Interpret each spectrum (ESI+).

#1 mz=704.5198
55.0154: 27; 55.0525: 100 (C4H7+); 69.0722: 66; 71.0799: 17;
79.0537: 57 (C6H7+); 81.0712: 35 (C6H9+); 83.0799: 30; 95.0849: 53 (C7H11+);
97.1005: 63 (C7H13+); 107.0825: 40; 107.1384: 29; 109.1000: 51 (C8H13+);
111.0780: 18; 117.0102: 10; 144.9940: 64; 163.1865: 13;
266.9995: 26; 280.2629: 17 (C18H34NO+); 294.2772: 6 (C19H36NO+); 308.2868: 19;
311.2572: 19 (C19H35O3+); 563.5102: 92 (C33H72O4P+)
ID: Fragments are those of a phosphatidylethanolamine. Mass fits PE 33:1, C38H74NO8P, as [M+H]+. Only the total of carbons and double bonds is known. RT 28.9 min.

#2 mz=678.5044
55.0530: 34 (C4H7+); 57.0705: 100 (C4H9+); 69.0690: 51 (C5H9+); 71.0838: 28 (C5H11+);
81.0665: 32; 83.0815: 13; 85.0626: 4; 85.1002: 41 (C6H13+);
95.0880: 28; 109.0993: 47 (C8H13+); 111.1161: 11 (C8H15+); 123.1110: 6;
137.1321: 29 (C10H17+); 151.1413: 16; 179.1691: 4; 239.2383: 5 (C16H31O+);
296.2844: 18; 313.2671: 3; 537.4812: 36
ID: Lipid: PE 31:0 (C36H72NO8P, [M+H]+). Sum composition; the individual chains are not resolved. RT 28.9 min.

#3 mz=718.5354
55.0535: 81 (C4H7+); 57.0681: 25 (C4H9+); 69.0703: 22 (C5H9+); 71.0813: 56;
81.0729: 10; 83.0853: 24 (C6H11+); 85.0628: 26 (C5H9O+); 85.0860: 40;
95.0854: 100 (C7H11+); 97.1008: 90 (C7H13+); 98.1046: 15; 121.1100: 4;
123.1107: 32; 149.1377: 76; 160.1177: 23; 233.2205: 13;
294.2798: 32 (C19H36NO+); 296.3080: 30; 325.2699: 42 (C20H37O3+); 328.3676: 6;
576.6381: 4; 577.5180: 42 (C37H69O4+)
ID: phosphatidylethanolamine; PE 34:1; C39H76NO8P; [M+H]+. RT 29.0 min.

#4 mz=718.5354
57.0703: 100 (C4H9+); 69.0707: 50 (C5H9+); 71.0859: 30 (C5H11+); 79.0579: 14;
81.0687: 19 (C6H9+); 83.0848: 58 (C6H11+); 93.0668: 25; 95.0830: 55;
109.0954: 18; 123.1174: 21 (C9H15+); 135.1117: 29; 149.1319: 9 (C11H17+);
167.1377: 15; 282.2906: 4; 577.5229: 16 (C37H69O4+); 578.8497: 4
ID: Composition C39H77NO8P+; not identified further. Class: Glycerophospholipids. RT 29.0 min.

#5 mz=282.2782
55.0539: 35 (C4H7+); 57.0697: 90 (C4H9+); 69.0695: 100 (C5H9+); 71.0868: 59 (C5H11+);
72.0410: 33; 72.0775: 49; 81.0664: 45; 83.0848: 68 (C6H11+);
85.1006: 32 (C6H13+); 86.0563: 14; 93.0683: 53 (C7H9+); 97.0980: 67;
105.0677: 22; 114.1223: 44; 115.0219: 5; 121.0996: 8 (C9H13+);
125.0922: 25; 135.1127: 22; 139.1062: 14; 153.1620: 10 (C11H21+);
156.1380: 27 (C9H18NO+); 247.2405: 4
ID: Composition C18H36NO+; not identified further. RT 29.1 min.

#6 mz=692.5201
57.0695: 19 (C4H9+); 67.0518: 21; 69.0694: 35 (C5H9+); 71.0849: 47 (C5H11+);
81.0692: 44 (C6H9+); 83.0853: 42 (C6H11+); 85.0999: 22 (C6H13+); 95.0857: 100 (C7H11+);
97.1008: 16 (C7H13+); 107.0861: 3; 109.0940: 17; 123.1143: 22;
137.1291: 19; 243.2194: 10; 268.2577: 36; 296.9136: 5;
313.2708: 5 (C19H37O3+); 551.5039: 57 (C35H67O4+); 552.6517: 17; 554.1498: 10
ID: Lipid: PE 32:0 (C37H74NO8P, [M+H]+). RT 29.1 min.

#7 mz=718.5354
57.0299: 36; 57.0704: 100 (C4H9+); 57.9981: 5; 69.0726: 18;
71.0837: 22 (C5H11+); 81.0689: 34 (C6H9+); 85.0987: 12; 93.0696: 35 (C7H9+);
95.0850: 38 (C7H11+); 97.1082: 19; 109.0959: 9; 111.1162: 44 (C8H15+);
123.1092: 4; 237.2130: 17; 577.5056: 21; 578.1773: 7;
578.4307: 14; 578.8258: 9
ID: Composition C39H77NO8P+; not identified further. Class: Glycerophospholipids. RT 29.3 min.

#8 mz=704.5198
57.0692: 100 (C4H9+); 67.0553: 18 (C5H7+); 69.0720: 79; 71.0848: 81 (C5H11+);
81.0665: 7; 81.9959: 4; 95.0842: 43 (C7H11+); 107.0849: 10 (C8H11+);
109.0999: 94 (C8H13+); 121.0947: 49; 123.1118: 11; 251.2270: 9;
268.2514: 22; 287.8445: 6; 294.2686: 48; 304.0836: 8;
312.2409: 19; 433.4897: 7; 563.4978: 14; 564.5621: 6
ID: Lipid PE 33:1 (C38H74NO8P, [M+H]+); chains and positions are not fixed. RT 29.4 min.

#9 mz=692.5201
55.0557: 8 (C4H7+); 57.0655: 4; 67.0527: 15 (C5H7+); 69.0727: 21;
71.0859: 50 (C5H11+); 79.1008: 9; 81.0671: 13; 83.0837: 33 (C6H11+);
85.0994: 46 (C6H13+); 95.0850: 100 (C7H11+); 109.1022: 37 (C8H13+); 121.0957: 8;
123.1162: 17 (C9H15+); 151.1456: 7; 268.2639: 21 (C17H34NO+)
ID: Composition C37H75NO8P+; not identified further. Class: Glycerophospholipids. RT 29.4 min.

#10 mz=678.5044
55.0495: 24; 57.0705: 100 (C4H9+); 69.0705: 25 (C5H9+); 71.0850: 89 (C5H11+);
81.0662: 20; 83.0824: 33; 85.0995: 23 (C6H13+); 95.0862: 64 (C7H11+);
97.0989: 30; 109.1005: 23 (C8H13+); 109.1403: 3; 123.1130: 15;
151.1473: 12 (C11H19+); 200.1577: 35; 207.1992: 26; 268.2732: 30;
313.2722: 23 (C19H37O3+); 537.4933: 44 (C34H65O4+)
ID: [M+H]+ of PE 31:0, C36H72NO8P (rule-based lipid annotation). Only the total of carbons and double bonds is known. RT 29.4 min.

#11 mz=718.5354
57.0724: 68; 67.0565: 9; 69.0723: 24; 71.0838: 18 (C5H11+);
81.0683: 32 (C6H9+); 83.0852: 100 (C6H11+); 85.0999: 34 (C6H13+); 95.0869: 82 (C7H11+);
107.0849: 16 (C8H11+); 109.0980: 17; 111.1183: 19 (C8H15+); 149.1341: 47 (C11H17+);
151.1402: 13; 265.2545: 19 (C18H33O+); 296.2877: 37; 339.2781: 6;
577.5036: 7
ID: Composition C39H77NO8P+; not identified further. Class: Glycerophospholipids. RT 29.4 min.

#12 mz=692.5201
55.0532: 48 (C4H7+); 57.0714: 48 (C4H9+); 67.0558: 27 (C5H7+); 67.9044: 3;
69.0741: 8; 71.0852: 54 (C5H11+); 81.0695: 86 (C6H9+); 86.0960: 29;
95.0864: 67 (C7H11+); 109.0993: 100 (C8H13+); 111.1246: 22; 137.1320: 27 (C10H17+);
151.1531: 3; 179.0377: 5; 179.1708: 18; 200.7801: 6;
243.2433: 14; 268.2574: 23; 296.2972: 26 (C19H38NO+); 299.2737: 16 (C22H35+);
337.3059: 6 (C22H41O2+); 460.8022: 11; 551.5044: 98 (C35H67O4+)
ID: PE 32:0, C37H74NO8P, [M+H]+; phosphatidylethanolamine by its class-specific fragments. RT 29.6 min.

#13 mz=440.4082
62.0591: 22 (C2H8NO+); 85.0628: 19 (C5H9O+); 102.0888: 49; 283.2625: 100 (C18H35O2+);
300.2905: 20 (C18H38NO2+); 340.3213: 95 (C21H42NO2+); 384.3435: 21 (C23H46NO3+ (C4H8 lost))
ID: C27H54NO3+; most likely C27H53NO3 as [M+H]+. No structure assigned. Class: Fatty Acyls. RT 30.7 min.
Ranked candidates for C27H53NO3 [M+H]+: 0.20 CCCCCCCCCCCCCCCC(=O)OCCN1C(C)(C)CC(O)CC1(C)C (in silico); 0.80 something else

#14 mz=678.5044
57.0700: 100 (C4H9+); 69.0724: 11; 81.0675: 22; 85.0641: 12 (C5H9O+);
89.0591: 36; 95.0854: 40 (C7H11+); 97.1023: 19 (C7H13+); 109.0981: 12;
169.0771: 4; 223.9654: 10; 299.2523: 15; 311.3644: 4;
315.0612: 10; 537.4888: 40 (C34H65O4+); 537.8397: 6
ID: Lipid: PE 31:0 (C36H72NO8P, [M+H]+). RT 33.7 min.

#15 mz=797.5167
55.0520: 49; 57.0714: 52 (C4H9+); 69.0705: 30 (C5H9+); 71.0864: 55 (C5H11+);
79.0535: 9 (C6H7+); 81.0680: 100 (C6H9+); 83.0856: 19 (C6H11+); 85.1051: 18;
95.0830: 89; 109.1039: 26; 111.1162: 13 (C8H15+); 536.9542: 4;
537.4883: 28 (C34H65O4+); 543.7884: 7; 595.9686: 17
ID: Lipid PI 31:0 (C40H77O13P, [M+H]+); chains and positions are not fixed. RT 33.9 min.

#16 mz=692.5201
57.0709: 51 (C4H9+); 67.0544: 37 (C5H7+); 69.0714: 32 (C5H9+); 71.0865: 30 (C5H11+);
81.0663: 21; 83.0830: 25; 85.1051: 28; 95.0837: 100 (C7H11+);
97.0982: 17; 109.0989: 43; 123.1202: 40; 125.1362: 20;
137.1295: 14; 139.1460: 11 (C10H19+); 155.0047: 11; 268.2610: 29 (C17H34NO+);
282.2617: 6; 327.2846: 9; 542.1462: 4; 551.5046: 50 (C35H67O4+)
ID: phosphatidylethanolamine; PE 32:0; C37H74NO8P; [M+H]+. RT 33.9 min.

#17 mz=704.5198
55.0543: 10 (C4H7+); 57.0693: 72 (C4H9+); 59.0461: 5; 67.0575: 73;
68.9724: 11; 69.0691: 34 (C5H9+); 81.0690: 100 (C6H9+); 83.0852: 52 (C6H11+);
93.0713: 13 (C7H9+); 95.0859: 75 (C7H11+); 123.1154: 81 (C9H15+); 125.1296: 19;
137.1347: 38; 151.1525: 13; 151.1769: 7; 286.9771: 19;
325.2649: 10; 521.4521: 21; 563.5074: 45 (C36H67O4+); 576.1609: 13;
576.1980: 8
ID: Fragments are those of a phosphatidylethanolamine. Mass fits PE 33:1, C38H74NO8P, as [M+H]+. RT 34.0 min.

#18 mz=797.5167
55.0532: 14 (C4H7+); 57.0712: 84 (C4H9+); 67.0584: 10; 69.0710: 66 (C5H9+);
71.0845: 43 (C5H11+); 81.0726: 72; 81.8929: 6; 83.0853: 100 (C6H11+);
85.1010: 60 (C6H13+); 95.0842: 79 (C7H11+); 97.1110: 13; 109.1022: 38 (C8H13+);
113.1255: 4; 123.1146: 14; 137.1289: 5; 313.2793: 11;
437.2499: 3; 537.4898: 9 (C34H65O4+)
ID: Lipid PI 31:0 (C40H77O13P, [M+H]+); chains and positions are not fixed. RT 34.1 min.

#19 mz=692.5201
57.0691: 15 (C4H9+); 69.0670: 21; 71.0967: 19; 81.0683: 36 (C6H9+);
83.0846: 28 (C6H11+); 85.0932: 5; 95.0858: 100 (C7H11+); 95.9591: 8;
97.1015: 28 (C7H13+); 99.1161: 12 (C7H15+); 109.0996: 32 (C8H13+); 111.1141: 7;
113.0925: 21; 123.1188: 9; 137.1373: 8; 165.1552: 11;
193.1986: 3; 268.2666: 3; 551.5072: 15 (C35H67O4+); 560.8798: 3
ID: Composition C37H75NO8P+; not identified further. Class: Glycerophospholipids. RT 34.1 min.

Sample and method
Organism or sample type: Streptomyces sp.
Mass spectrometer: 6530A Q-TOF LC/MS
Study design: Extracts of environmental Streptomyces and Nocardia actinobacterial isolates from Mexico were profiled by LC-MS/MS for natural products discovery. The design is a survey of isolates without treatment groups.
Data set: Mexican Actinobacterial Isolates
